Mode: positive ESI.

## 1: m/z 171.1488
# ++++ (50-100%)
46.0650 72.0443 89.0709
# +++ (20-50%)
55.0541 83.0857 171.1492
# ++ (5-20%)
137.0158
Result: [M+H]+ of C9H18N2O: 3-Cyclohexyl-1,1-dimethylurea, CN(C)C(=O)NC1CCCCC1. Class: Organic carbonic acids and derivatives. RT 5.5 min. CE 50.
Chance of each structure for C9H18N2O [M+H]+: 3-Cyclohexyl-1,1-dimethylurea, CN(C)C(=O)NC1CCCCC1, p=0.92; something else, p=0.08
Peaks: 46.0650: C2H8N+; 55.0541: C4H7+; 72.0443: C3H6NO+ (loss of C6H13N); 83.0857: C6H11+ (piece *C1CCCCC1); 89.0709: C3H9N2O+ (loss of C6H10); 171.1492: C9H19N2O+ (precursor)

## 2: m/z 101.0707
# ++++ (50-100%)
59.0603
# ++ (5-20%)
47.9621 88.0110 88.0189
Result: Composition C4H9N2O+; not identified further. RT 5.5 min. CE 50.
Peaks: 59.0603: C2H7N2+ (loss of C2H2O)

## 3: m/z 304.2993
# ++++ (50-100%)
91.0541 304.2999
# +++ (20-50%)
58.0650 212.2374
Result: Composition C21H38N+; not identified further. Class: Benzene and substituted derivatives. RT 5.5 min. CE 50.
Peaks: 58.0650: C3H8N+; 91.0541: C7H7+; 212.2374: C14H30N+ (loss of C7H8); 304.2999: C21H38N+ (precursor)

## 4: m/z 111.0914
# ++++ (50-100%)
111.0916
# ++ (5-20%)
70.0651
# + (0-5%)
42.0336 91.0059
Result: Composition C6H11N2+; not identified further. RT 5.5 min. CE 50.
Peaks: 42.0336: C2H4N+ (loss of C4H7N); 70.0651: C4H8N+ (loss of C2H3N); 111.0916: C6H11N2+ (precursor)

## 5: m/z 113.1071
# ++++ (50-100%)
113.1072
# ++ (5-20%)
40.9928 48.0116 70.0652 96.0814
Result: Composition C6H13N2+; not identified further. RT 5.5 min. CE 50.
Peaks: 70.0652: C4H8N+ (loss of C2H5N); 96.0814: C6H10N+ (loss of NH3); 113.1072: C6H13N2+ (precursor)

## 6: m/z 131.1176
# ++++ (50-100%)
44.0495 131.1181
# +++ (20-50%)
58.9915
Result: Composition C6H15N2O+; not identified further. This ion alone may not settle the call. RT 5.5 min. CE 50.
Peaks: 44.0495: C2H6N+ (loss of C4H9NO); 131.1181: C6H15N2O+ (precursor)

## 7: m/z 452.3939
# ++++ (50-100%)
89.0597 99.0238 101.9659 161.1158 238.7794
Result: Not annotated. RT 5.5 min. CE 50.

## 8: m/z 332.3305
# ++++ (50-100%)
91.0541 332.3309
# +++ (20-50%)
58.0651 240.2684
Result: Benzyl-dimethyl-tetradecylammonium, CCCCCCCCCCCCCC[N+](C)(C)Cc1ccccc1 or a close isomer (C23H42N, [M]+). Class: Benzene and substituted derivatives. RT 5.6 min. CE 50.
Chance of each structure for C23H42N [M]+: Benzyl-dimethyl-tetradecylammonium, CCCCCCCCCCCCCC[N+](C)(C)Cc1ccccc1, p=0.96; something else, p=0.04
Peaks: 58.0651: C3H8N+; 91.0541: C7H7+; 240.2684: C16H34N+ (loss of C7H8); 332.3309: C23H42N+ (precursor)

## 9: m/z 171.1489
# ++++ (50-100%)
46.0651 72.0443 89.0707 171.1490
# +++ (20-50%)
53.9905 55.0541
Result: [M+H]+ of C9H18N2O: 3-Cyclohexyl-1,1-dimethylurea, CN(C)C(=O)NC1CCCCC1. Class: Organic carbonic acids and derivatives. RT 5.6 min. CE 50.
Chance of each structure for C9H18N2O [M+H]+: 3-Cyclohexyl-1,1-dimethylurea, CN(C)C(=O)NC1CCCCC1, p=0.91; something else, p=0.09
Peaks: 46.0651: C2H8N+; 55.0541: C4H7+; 72.0443: C3H6NO+ (loss of C6H13N); 89.0707: C3H9N2O+ (loss of C6H10); 171.1490: C9H19N2O+ (precursor)

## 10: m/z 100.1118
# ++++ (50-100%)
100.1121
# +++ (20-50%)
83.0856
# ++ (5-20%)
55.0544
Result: Composition C6H14N+; not identified further. RT 5.6 min. CE 50.
Peaks: 55.0544: C4H7+ (loss of C2H7N); 83.0856: C6H11+ (loss of NH3); 100.1121: C6H14N+ (precursor)

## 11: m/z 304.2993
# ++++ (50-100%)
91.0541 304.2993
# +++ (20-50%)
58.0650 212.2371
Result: Benzododecinium, CCCCCCCCCCCC[N+](C)(C)Cc1ccccc1 or a close isomer (C21H38N, [M]+). RT 5.6 min. CE 50.
Chance of each structure for C21H38N [M]+: Benzododecinium, CCCCCCCCCCCC[N+](C)(C)Cc1ccccc1, p=0.97; something else, p=0.03
Peaks: 58.0650: C3H8N+; 91.0541: C7H7+; 212.2371: C14H30N+ (loss of C7H8); 304.2993: C21H38N+ (precursor)

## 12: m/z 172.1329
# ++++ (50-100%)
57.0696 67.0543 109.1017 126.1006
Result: Composition C9H18NO2+; not identified further. RT 5.6 min. CE 50.
Peaks: 57.0696: C4H9+; 67.0543: C5H7+; 109.1017: C8H13+ (loss of CH5NO2)

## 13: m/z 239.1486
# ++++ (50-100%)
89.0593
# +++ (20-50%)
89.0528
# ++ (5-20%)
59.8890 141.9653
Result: Composition C10H23O6+; not identified further. RT 5.6 min. CE 50.
Chance of each structure for C10H22O6 [M+H]+: pentaethylene glycol, OCCOCCOCCOCCOCCO, p=0.31; something else, p=0.69
Peaks: 89.0593: C4H9O2+

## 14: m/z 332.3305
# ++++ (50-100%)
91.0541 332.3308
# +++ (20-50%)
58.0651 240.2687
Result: Benzyl-dimethyl-tetradecylammonium, CCCCCCCCCCCCCC[N+](C)(C)Cc1ccccc1 or a close isomer (C23H42N, [M]+). Class: Benzene and substituted derivatives. RT 5.6 min. CE 50.
Chance of each structure for C23H42N [M]+: Benzyl-dimethyl-tetradecylammonium, CCCCCCCCCCCCCC[N+](C)(C)Cc1ccccc1, p=0.96; something else, p=0.04
Peaks: 58.0651: C3H8N+; 91.0541: C7H7+; 240.2687: C16H34N+ (loss of C7H8); 332.3308: C23H42N+ (precursor)

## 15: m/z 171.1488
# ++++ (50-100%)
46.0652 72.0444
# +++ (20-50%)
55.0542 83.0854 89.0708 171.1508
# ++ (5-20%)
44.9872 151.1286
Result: [M+H]+ of C9H18N2O: 3-Cyclohexyl-1,1-dimethylurea, CN(C)C(=O)NC1CCCCC1. RT 5.6 min. CE 50.
Chance of each structure for C9H18N2O [M+H]+: 3-Cyclohexyl-1,1-dimethylurea, CN(C)C(=O)NC1CCCCC1, p=0.92; something else, p=0.08
Peaks: 46.0652: C2H8N+; 55.0542: C4H7+; 72.0444: C3H6NO+ (loss of C6H13N); 83.0854: C6H11+ (piece *C1CCCCC1); 89.0708: C3H9N2O+ (loss of C6H10); 171.1508: C9H19N2O+ (precursor)

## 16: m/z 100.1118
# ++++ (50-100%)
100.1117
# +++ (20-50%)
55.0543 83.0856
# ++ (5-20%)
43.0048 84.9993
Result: Composition C6H14N+; not identified further. RT 5.6 min. CE 50.
Peaks: 55.0543: C4H7+ (loss of C2H7N); 83.0856: C6H11+ (loss of NH3); 100.1117: C6H14N+ (precursor)

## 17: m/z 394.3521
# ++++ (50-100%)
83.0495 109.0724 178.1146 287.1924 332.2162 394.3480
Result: No annotation. RT 5.6 min. CE 50.

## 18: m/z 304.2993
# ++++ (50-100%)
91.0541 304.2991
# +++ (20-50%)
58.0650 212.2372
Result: Benzododecinium, CCCCCCCCCCCC[N+](C)(C)Cc1ccccc1 or a close isomer (C21H38N, [M]+). RT 5.6 min. CE 50.
Chance of each structure for C21H38N [M]+: Benzododecinium, CCCCCCCCCCCC[N+](C)(C)Cc1ccccc1, p=0.97; something else, p=0.03
Peaks: 58.0650: C3H8N+; 91.0541: C7H7+; 212.2372: C14H30N+ (loss of C7H8); 304.2991: C21H38N+ (precursor)

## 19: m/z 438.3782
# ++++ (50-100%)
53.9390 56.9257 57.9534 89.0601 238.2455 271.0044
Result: Not annotated. RT 5.7 min. CE 50.

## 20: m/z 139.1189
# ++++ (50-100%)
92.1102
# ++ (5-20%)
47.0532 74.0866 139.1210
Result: No annotation. RT 5.7 min. CE 50.

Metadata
Mass spectrometer: Thermo Orbitrap Exploris 240
Run type: blank
Study: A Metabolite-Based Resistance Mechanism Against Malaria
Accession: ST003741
